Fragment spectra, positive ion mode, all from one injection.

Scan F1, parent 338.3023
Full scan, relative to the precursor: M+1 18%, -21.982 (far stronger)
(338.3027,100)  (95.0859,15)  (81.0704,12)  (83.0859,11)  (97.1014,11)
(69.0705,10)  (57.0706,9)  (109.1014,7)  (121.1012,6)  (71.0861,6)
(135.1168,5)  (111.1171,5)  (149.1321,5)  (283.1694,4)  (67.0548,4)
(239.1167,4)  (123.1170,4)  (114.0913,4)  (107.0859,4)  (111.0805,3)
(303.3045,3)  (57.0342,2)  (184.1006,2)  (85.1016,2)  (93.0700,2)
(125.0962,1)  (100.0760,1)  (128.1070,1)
Ion formula C19H41NNaO2+; adduct and structure open. Another ion of the same compound would help confirm this. (p = 0.97). Observed at 13.2 min. Energy setting: 30.
Peaks: m/z 338.3027 C19H41NNaO2+ precursor; m/z 149.1321 C11H17+; m/z 135.1168 C10H15+; m/z 128.1070 C7H14NO+; m/z 125.0962 C8H13O+; m/z 123.1170 C9H15+; m/z 121.1012 C9H13+; m/z 114.0913 C6H12NO+; m/z 111.1171 C8H15+; m/z 111.0805 C7H11O+; m/z 109.1014 C8H13+; m/z 107.0859 C8H11+; m/z 100.0760 C5H10NO+; m/z 97.1014 C7H13+; m/z 95.0859 C7H11+; m/z 93.0700 C7H9+; m/z 85.1016 C6H13+; m/z 83.0859 C6H11+; m/z 81.0704 C6H9+; m/z 71.0861 C5H11+; m/z 69.0705 C5H9+; m/z 67.0548 C5H7+; m/z 57.0706 C4H9+; m/z 57.0342 C3H5O+

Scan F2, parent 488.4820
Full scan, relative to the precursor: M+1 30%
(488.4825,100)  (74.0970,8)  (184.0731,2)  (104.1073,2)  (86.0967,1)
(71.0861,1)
Tentative composition C33H62NO+. (p = 0.62). Observed at 13.3 min. Energy setting: 30.
Peaks: m/z 488.4825 C33H62NO+ precursor; m/z 104.1073 C5H14NO+; m/z 86.0967 C5H12N+; m/z 74.0970 C4H12N+; m/z 71.0861 C5H11+

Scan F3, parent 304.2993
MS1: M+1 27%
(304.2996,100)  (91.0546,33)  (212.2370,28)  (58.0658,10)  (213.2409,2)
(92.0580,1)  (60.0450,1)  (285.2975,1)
[M]+ of C21H38N: Benzododecinium, CCCCCCCCCCCC[N+](C)(C)Cc1ccccc1, or an isomer much like it. Likely class: Benzene and substituted derivatives. (p = 0.96). Observed at 13.2 min. Energy setting: 30.
Peaks: m/z 304.2996 C21H38N+ precursor; m/z 212.2370 C14H30N+ (C7H8 lost); m/z 91.0546 C7H7+; m/z 58.0658 C3H8N+
Structure candidates for C21H38N [M]+, most likely first: Benzododecinium, CCCCCCCCCCCC[N+](C)(C)Cc1ccccc1, p=0.96; other, p=0.04

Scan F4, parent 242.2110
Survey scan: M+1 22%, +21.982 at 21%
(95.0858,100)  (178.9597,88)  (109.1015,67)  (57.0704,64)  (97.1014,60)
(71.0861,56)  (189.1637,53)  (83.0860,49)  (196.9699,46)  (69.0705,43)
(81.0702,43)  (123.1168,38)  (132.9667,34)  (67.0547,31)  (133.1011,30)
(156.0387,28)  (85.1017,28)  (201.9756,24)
Ion formula C14H28NO2+; adduct and structure open. (p = 0.99). Observed at 13.2 min. Energy setting: 30.
Peaks: m/z 189.1637 C14H21+ (2 H2O + NH3 lost); m/z 133.1011 C10H13+; m/z 123.1168 C9H15+; m/z 109.1015 C8H13+; m/z 97.1014 C7H13+; m/z 95.0858 C7H11+; m/z 85.1017 C6H13+; m/z 83.0860 C6H11+; m/z 81.0702 C6H9+; m/z 71.0861 C5H11+; m/z 69.0705 C5H9+; m/z 67.0547 C5H7+; m/z 57.0704 C4H9+

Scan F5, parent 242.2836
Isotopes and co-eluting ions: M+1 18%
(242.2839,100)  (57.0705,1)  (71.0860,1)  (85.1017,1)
Ion formula C16H36N+; adduct and structure open. Likely class: Organonitrogen compounds. (p = 1.00). Observed at 13.2 min. Energy setting: 30.
Peaks: m/z 242.2839 C16H36N+ precursor; m/z 85.1017 C6H13+; m/z 71.0860 C5H11+; m/z 57.0705 C4H9+

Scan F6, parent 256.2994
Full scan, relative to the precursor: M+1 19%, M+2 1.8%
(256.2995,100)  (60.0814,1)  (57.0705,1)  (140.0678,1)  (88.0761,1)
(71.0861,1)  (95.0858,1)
Ion formula C17H38N+; adduct and structure open. (p = 0.99). Observed at 13.2 min. Energy setting: 30.
Peaks: m/z 256.2995 C17H38N+ precursor; m/z 71.0861 C5H11+; m/z 60.0814 C3H10N+; m/z 57.0705 C4H9+

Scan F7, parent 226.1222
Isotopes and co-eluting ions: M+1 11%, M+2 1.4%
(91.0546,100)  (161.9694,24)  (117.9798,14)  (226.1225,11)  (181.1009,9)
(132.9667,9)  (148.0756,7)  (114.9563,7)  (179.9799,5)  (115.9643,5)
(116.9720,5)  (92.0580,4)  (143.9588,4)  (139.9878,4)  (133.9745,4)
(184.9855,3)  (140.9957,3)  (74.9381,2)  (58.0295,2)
Ion formula C15H16NO+; adduct and structure open. Likely class: Benzene and substituted derivatives. (p = 0.93). Observed at 13.2 min. Energy setting: 30.
Peaks: m/z 226.1225 C15H16NO+ precursor; m/z 181.1009 C14H13+ (CH3NO lost); m/z 148.0756 C9H10NO+ (C6H6 lost); m/z 91.0546 C7H7+

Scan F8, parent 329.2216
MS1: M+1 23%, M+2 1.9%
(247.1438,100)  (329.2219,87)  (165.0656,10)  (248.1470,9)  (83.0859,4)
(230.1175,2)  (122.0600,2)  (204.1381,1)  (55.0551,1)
Best formula C20H28N2O2 as [M+H]+; not identified further. Observed at 13.2 min. Energy setting: 30.
Peaks: m/z 329.2219 C20H29N2O2+ precursor; m/z 247.1438 C14H19N2O2+ (C6H10 lost); m/z 165.0656 C8H9N2O2+

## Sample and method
Sample origin: Mus musculus
Mass spectrometer: Thermo Q Exactive Orbitrap
Run details: time: day 21 after surgery; method: positive mode; material: kidney; treatment: sham surgery; strain: C57BL/6; chromatography: Reversed phase; ACQUITY UPLC® HSS T3 column
Dataset: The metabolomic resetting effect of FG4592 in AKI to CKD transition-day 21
